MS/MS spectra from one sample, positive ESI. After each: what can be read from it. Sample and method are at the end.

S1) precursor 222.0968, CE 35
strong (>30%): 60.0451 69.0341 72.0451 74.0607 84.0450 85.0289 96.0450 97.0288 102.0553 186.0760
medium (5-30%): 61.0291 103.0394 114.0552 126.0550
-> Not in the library, but it fragments like 2-amino-3,4,5,6-tetrahydroxyhexanal (NC(C=O)C(O)C(O)C(O)CO) offset by +42.0106 = +C2H2O. (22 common, 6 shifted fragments) Ion C8H16NO6+, neutral C8H15NO6. The link is tentative. Retention time: 506 s.
Peak assignments: 60.0451: C2H6NO+ | 61.0291: C2H5O2+ | 69.0341: C4H5O+ | 72.0451: C3H6NO+ | 84.0450: C4H6NO+ | 85.0289: C4H5O2+ | 96.0450: C5H6NO+ | 97.0288: C5H5O2+ | 102.0553: C4H8NO2+ | 103.0394: C4H7O3+ | 114.0552: C5H8NO2+ | 126.0550: C6H8NO2+ | 186.0760: C8H12NO4+

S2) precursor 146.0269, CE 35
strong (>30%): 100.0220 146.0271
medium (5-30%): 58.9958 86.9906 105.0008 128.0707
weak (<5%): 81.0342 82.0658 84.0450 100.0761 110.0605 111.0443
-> Composition C5H8NO2S+; not identified further. Class: Carboxylic acids and derivatives. May be an in-source fragment. Estimated probability 1.00. Retention time: 516 s.
Peak assignments: 58.9958: C2H3S+ | 86.9906: C3H3OS+ | 100.0220: C4H6NS+ | 105.0008: C3H5O2S+ | 146.0271: C5H8NO2S+ (precursor)

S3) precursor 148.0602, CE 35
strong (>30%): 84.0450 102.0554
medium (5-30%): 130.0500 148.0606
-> C5H9NO4, seen as [M+H]+. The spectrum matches glutamic acid, NC(CCC(=O)O)C(=O)O (MSI level 2). Belongs to Organic acids and derivatives / Carboxylic acids and derivatives. Retention time: 490 s.
Peak assignments: 84.0450: C4H6NO+ | 102.0554: C4H8NO2+ | 130.0500: C5H8NO3+ | 148.0606: C5H10NO4+ (precursor)

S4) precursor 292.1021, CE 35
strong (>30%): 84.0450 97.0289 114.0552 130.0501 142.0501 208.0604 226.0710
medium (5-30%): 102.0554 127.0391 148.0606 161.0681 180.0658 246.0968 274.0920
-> Composition C11H18NO8+; not identified further. Class: Carboxylic acids and derivatives. Estimated probability 1.00. Retention time: 509 s.
Peak assignments: 84.0450: C4H6NO+ | 97.0289: C5H5O2+ | 102.0554: C4H8NO2+ | 114.0552: C5H8NO2+ | 127.0391: C6H7O3+ | 130.0501: C5H8NO3+ | 142.0501: C6H8NO3+ | 148.0606: C5H10NO4+ | 180.0658: C9H10NO3+ | 208.0604: C10H10NO4+ | 226.0710: C10H12NO5+ | 246.0968: C10H16NO6+ | 274.0920: C11H16NO7+

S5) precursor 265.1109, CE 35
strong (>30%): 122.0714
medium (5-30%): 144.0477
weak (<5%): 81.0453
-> Composition C12H17N4OS+; not identified further. Class: Diazines. Estimated probability 1.00. Retention time: 553 s.
Peak assignments: 81.0453: C4H5N2+ | 122.0714: C6H8N3+ | 144.0477: C6H10NOS+

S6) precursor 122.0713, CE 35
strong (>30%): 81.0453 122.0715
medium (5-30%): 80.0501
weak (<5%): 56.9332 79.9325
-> Composition C6H8N3+; not identified further. Estimated probability 1.00. Retention time: 580 s.
Peak assignments: 80.0501: C5H6N+ | 81.0453: C4H5N2+ | 122.0715: C6H8N3+ (precursor)

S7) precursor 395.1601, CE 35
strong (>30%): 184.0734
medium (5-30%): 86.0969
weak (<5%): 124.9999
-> Unassigned. Retention time: 487 s.

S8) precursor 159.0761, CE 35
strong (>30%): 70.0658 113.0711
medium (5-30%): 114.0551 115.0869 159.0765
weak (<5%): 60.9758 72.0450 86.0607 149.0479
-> C6H11N2O3+; most likely C6H10N2O3 as [M+H]+. No structure assigned. Estimated probability 0.86. Retention time: 487 s.
Structure candidates for C6H10N2O3 [M+H]+, most likely first: NC(CCCN=C=O)C(=O)O (in silico) 0.09 | 2-oxo-1,3-diazepane-4-carboxylic acid, O=C1NCCCC(C(=O)O)N1 0.07 | not listed 0.84
Peak assignments: 70.0658: C4H8N+ | 86.0607: C4H8NO+ | 113.0711: C5H9N2O+ | 114.0551: C5H8NO2+ | 115.0869: C5H11N2O+ | 159.0765: C6H11N2O3+ (precursor)

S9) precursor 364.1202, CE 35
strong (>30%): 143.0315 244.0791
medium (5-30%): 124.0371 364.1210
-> C12H23NNaO10+; most likely C12H23NO10 as [M+Na]+. No structure assigned. Estimated probability 0.99. Retention time: 496 s.
Peak assignments: 124.0371: C4H7NNaO2+ | 143.0315: C4H8NaO4+ | 244.0791: C8H15NNaO6+ | 364.1210: C12H23NNaO10+ (precursor)

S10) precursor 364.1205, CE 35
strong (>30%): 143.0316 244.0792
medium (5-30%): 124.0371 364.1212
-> C12H23NNaO10+; most likely C12H23NO10 as [M+Na]+. No structure assigned. Estimated probability 0.99. Retention time: 519 s.
Peak assignments: 124.0371: C4H7NNaO2+ | 143.0316: C4H8NaO4+ | 244.0792: C8H15NNaO6+ | 364.1212: C12H23NNaO10+ (precursor)

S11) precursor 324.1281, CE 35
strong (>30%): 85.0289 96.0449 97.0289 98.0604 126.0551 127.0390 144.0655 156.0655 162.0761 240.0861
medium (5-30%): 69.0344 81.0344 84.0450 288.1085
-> Composition C12H22NO9+; not identified further. Estimated probability 1.00. Retention time: 512 s.
Peak assignments: 69.0344: C4H5O+ | 81.0344: C5H5O+ | 84.0450: C4H6NO+ | 85.0289: C4H5O2+ | 96.0449: C5H6NO+ | 97.0289: C5H5O2+ | 98.0604: C5H8NO+ | 126.0551: C6H8NO2+ | 127.0390: C6H7O3+ | 144.0655: C6H10NO3+ | 156.0655: C7H10NO3+ | 162.0761: C6H12NO4+ | 240.0861: C11H14NO5+ | 288.1085: C12H18NO7+

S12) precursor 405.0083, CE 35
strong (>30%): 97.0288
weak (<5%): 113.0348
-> Uridine 5'-diphosphate, O=c1ccn(C2OC(COP(=O)(O)OP(=O)(O)O)C(O)C2O)c(=O)[nH]1 or a close isomer (C9H14N2O12P2, [M+H]+). Class: Pyrimidine nucleotides. Estimated probability 0.96. Retention time: 573 s.
Peak assignments: 97.0288: C5H5O2+

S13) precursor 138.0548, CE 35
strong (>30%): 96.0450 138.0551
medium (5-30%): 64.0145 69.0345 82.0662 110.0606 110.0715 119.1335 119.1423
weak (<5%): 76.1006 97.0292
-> Composition C7H8NO2+; not identified further. Estimated probability 1.00. Retention time: 522 s.
Peak assignments: 69.0345: C4H5O+ | 82.0662: C5H8N+ | 96.0450: C5H6NO+ | 97.0292: C5H5O2+ | 110.0606: C6H8NO+ | 138.0551: C7H8NO2+ (precursor)

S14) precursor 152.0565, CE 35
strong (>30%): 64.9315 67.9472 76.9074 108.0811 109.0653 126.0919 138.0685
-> Unknown. Retention time: 573 s.

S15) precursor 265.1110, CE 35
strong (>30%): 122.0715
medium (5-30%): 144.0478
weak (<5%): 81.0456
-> Composition C12H17N4OS+; not identified further. Class: Diazines. Estimated probability 1.00. Retention time: 580 s.
Peak assignments: 122.0715: C6H8N3+ | 144.0478: C6H10NOS+

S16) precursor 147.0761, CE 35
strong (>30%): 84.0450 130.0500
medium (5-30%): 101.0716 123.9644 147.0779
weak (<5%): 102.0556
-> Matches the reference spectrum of Glutamine. Formula C5H10N2O3, ion [M+H]+, structure NC(=O)CCC(N)C(=O)O. Class: Carboxylic acids and derivatives. Retention time: 546 s.
Peak assignments: 84.0450: C4H6NO+ | 101.0716: C4H9N2O+ | 102.0556: C4H8NO2+ | 130.0500: C5H8NO3+ | 147.0779: C5H11N2O3+ (precursor)

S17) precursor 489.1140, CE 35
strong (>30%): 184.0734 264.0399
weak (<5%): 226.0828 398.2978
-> Composition C14H27N4O11P2+; not identified further. Class: Pyrimidine nucleotides. Estimated probability 0.96. Retention time: 506 s.
Peak assignments: 226.0828: C9H12N3O4+

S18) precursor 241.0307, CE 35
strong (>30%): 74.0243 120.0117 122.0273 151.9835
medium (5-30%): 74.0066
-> Cystine, C6H12N2O4S2, [M+H]+, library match (level 2). SMILES NC(CSSCC(N)C(=O)O)C(=O)O. Compound class: Organic acids and derivatives / Carboxylic acids and derivatives. Retention time: 515 s.
Peak assignments: 74.0066: C2H4NS+ | 74.0243: C2H4NO2+ | 120.0117: C3H6NO2S+ | 122.0273: C3H8NO2S+ | 151.9835: C3H6NO2S2+

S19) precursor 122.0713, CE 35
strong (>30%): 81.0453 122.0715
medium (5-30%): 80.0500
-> Composition C6H8N3+; not identified further. Estimated probability 1.00. Retention time: 556 s.
Peak assignments: 80.0500: C5H6N+ | 81.0453: C4H5N2+ | 122.0715: C6H8N3+ (precursor)

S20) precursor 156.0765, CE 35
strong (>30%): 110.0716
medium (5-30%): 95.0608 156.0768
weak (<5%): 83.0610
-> [M+H]+ of histidine (C6H9N3O2); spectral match. NC(Cc1c[nH]cn1)C(=O)O. Compound class: Carboxylic acids and derivatives. Retention time: 546 s.
Peak assignments: 83.0610: C4H7N2+ | 95.0608: C5H7N2+ | 110.0716: C5H8N3+ histidine immonium | 156.0768: C6H10N3O2+ (precursor)

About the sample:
Sample origin: Homo sapiens
Acquired on: Thermo Q Exactive Orbitrap
Material: primary NK cells from blood
Treatment: IL-2 and IL-15 stimulation
Time: day 3
Data set: Primary human and mouse NK cell metabolomics
